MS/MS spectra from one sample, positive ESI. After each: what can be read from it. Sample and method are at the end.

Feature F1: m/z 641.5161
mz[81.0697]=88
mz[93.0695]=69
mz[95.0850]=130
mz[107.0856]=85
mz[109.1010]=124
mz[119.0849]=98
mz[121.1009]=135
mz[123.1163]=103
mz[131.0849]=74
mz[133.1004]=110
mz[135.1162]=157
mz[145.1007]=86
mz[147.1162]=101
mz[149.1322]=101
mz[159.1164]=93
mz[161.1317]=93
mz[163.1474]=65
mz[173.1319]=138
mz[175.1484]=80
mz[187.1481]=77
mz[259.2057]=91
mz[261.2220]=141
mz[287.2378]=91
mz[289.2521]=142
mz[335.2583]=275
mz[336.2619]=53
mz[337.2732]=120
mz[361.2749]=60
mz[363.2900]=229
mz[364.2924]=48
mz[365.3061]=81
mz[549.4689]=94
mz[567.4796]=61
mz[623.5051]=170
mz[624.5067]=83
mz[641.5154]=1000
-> Likely formula C41H68O5 ([M+H]+, ion C41H69O5+). Class: Glycerolipids. It comes off at 9.9 min.

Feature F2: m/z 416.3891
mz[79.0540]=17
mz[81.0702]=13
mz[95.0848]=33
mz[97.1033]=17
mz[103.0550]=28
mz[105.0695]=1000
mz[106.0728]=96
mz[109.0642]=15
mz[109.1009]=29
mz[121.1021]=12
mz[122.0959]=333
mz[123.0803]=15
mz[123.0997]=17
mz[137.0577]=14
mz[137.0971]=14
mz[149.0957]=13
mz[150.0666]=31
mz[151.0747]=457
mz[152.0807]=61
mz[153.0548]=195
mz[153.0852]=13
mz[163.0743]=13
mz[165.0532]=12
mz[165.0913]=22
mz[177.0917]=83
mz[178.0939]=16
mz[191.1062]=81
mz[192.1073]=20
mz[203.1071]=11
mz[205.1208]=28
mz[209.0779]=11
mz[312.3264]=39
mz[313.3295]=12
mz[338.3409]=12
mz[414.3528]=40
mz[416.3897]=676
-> Peaks explained: 122.0959 C8H12N+, 105.0695 C8H9+. Likely formula C28H49NO ([M+H]+, ion C28H50NO+). Class: Fatty Acyls. It comes off at 10.4 min.
Possible structures for C28H49NO [M+H]+ (probability): CCCCCCCCCCCCCCCCCCCC(=O)NCCc1ccccc1 (in silico) (0.16); none of these (0.84)

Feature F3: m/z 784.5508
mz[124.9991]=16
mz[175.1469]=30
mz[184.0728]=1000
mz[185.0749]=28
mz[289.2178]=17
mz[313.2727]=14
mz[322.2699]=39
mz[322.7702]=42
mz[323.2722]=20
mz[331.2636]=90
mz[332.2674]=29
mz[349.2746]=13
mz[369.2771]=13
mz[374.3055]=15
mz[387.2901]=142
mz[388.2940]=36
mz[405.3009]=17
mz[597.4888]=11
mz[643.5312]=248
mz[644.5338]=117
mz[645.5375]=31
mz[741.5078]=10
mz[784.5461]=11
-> Fragments: 643.5312 C41H71O5+, 387.2901 C25H39O3+, 331.2636 C22H35O2+, 184.0728 C5H15NO4P+. The ion is C43H79NO9P+. Class: Glycerophospholipids. It comes off at 10.1 min.

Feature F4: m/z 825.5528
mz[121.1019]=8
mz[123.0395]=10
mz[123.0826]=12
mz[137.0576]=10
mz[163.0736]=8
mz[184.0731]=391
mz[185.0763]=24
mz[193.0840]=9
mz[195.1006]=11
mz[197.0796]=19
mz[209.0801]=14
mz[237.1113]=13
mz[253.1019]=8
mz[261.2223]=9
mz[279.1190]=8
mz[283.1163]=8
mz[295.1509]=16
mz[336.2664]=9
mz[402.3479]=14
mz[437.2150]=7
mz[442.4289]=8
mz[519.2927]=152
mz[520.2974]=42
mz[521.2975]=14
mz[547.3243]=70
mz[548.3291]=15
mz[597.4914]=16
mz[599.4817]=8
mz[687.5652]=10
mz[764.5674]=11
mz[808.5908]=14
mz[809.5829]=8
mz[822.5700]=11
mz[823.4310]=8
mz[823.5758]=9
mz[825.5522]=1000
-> Unknown. It comes off at 10.5 min.

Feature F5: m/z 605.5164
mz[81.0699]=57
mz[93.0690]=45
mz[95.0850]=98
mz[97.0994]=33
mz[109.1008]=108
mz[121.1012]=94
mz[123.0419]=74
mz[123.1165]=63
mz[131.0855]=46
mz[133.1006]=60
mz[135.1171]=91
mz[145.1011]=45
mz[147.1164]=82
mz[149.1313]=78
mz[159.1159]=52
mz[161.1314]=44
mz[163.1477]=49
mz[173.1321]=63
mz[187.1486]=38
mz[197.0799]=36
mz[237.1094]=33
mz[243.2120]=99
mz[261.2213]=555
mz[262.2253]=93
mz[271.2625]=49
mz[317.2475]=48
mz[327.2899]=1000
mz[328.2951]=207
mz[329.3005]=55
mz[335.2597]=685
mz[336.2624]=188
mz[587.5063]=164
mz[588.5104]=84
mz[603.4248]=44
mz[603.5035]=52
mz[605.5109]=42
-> Likely formula C38H68O5 ([M+H]+, ion C38H69O5+). Class: Glycerolipids. It comes off at 10.3 min.

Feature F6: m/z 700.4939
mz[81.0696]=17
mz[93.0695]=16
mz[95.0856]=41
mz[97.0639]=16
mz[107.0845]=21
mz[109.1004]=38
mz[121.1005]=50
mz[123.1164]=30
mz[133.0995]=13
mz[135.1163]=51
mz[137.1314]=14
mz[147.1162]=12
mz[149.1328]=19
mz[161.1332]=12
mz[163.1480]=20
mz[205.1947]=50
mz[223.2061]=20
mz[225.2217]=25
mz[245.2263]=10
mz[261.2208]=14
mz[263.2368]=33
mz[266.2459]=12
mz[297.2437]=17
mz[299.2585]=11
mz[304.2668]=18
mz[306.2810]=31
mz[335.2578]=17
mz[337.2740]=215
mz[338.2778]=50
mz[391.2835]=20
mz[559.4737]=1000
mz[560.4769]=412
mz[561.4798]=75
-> Fragments: 559.4737 C36H63O4+, 337.2740 C21H37O3+. [M+H]+ of PE 33:3, C38H70NO8P (rule-based lipid annotation). It comes off at 10.4 min.

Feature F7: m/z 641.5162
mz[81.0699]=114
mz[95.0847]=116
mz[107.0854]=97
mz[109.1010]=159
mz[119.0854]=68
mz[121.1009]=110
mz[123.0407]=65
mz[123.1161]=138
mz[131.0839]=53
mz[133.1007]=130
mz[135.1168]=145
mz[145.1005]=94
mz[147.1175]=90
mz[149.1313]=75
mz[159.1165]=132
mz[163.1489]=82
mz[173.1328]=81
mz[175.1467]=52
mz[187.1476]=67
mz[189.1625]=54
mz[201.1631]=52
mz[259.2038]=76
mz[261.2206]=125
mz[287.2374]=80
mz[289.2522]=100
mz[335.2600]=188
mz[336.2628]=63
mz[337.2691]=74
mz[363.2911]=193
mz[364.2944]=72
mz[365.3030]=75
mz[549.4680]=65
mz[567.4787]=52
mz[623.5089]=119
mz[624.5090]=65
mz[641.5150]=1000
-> Ion formula probably C41H69O5+. It comes off at 10.5 min.

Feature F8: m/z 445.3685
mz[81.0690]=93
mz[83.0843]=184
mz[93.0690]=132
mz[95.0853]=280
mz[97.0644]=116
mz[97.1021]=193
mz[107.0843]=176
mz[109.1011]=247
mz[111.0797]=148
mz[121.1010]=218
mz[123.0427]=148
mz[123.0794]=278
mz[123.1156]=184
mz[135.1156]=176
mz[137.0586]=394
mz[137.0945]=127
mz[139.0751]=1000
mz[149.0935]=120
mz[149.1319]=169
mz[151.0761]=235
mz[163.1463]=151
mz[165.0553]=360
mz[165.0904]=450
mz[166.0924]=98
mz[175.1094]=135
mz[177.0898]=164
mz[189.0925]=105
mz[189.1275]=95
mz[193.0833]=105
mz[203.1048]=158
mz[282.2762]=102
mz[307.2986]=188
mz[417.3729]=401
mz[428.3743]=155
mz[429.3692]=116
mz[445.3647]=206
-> Assigned ions: 417.3729 C28H49O2+, 165.0904 C10H13O2+, 139.0751 C8H11O2+, 137.0586 C8H9O2+. The ion is C29H49O3+. It comes off at 10.5 min.

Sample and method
Source given for the study: food metagenome
Instrument: maXis
Preparation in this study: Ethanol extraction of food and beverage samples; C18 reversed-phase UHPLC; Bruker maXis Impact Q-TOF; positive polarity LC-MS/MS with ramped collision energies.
Extract: ethanol
Material: food and beverage
Method: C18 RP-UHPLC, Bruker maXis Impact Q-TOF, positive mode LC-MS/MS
Project: Global Foodomics dataset 3500
Keywords: food
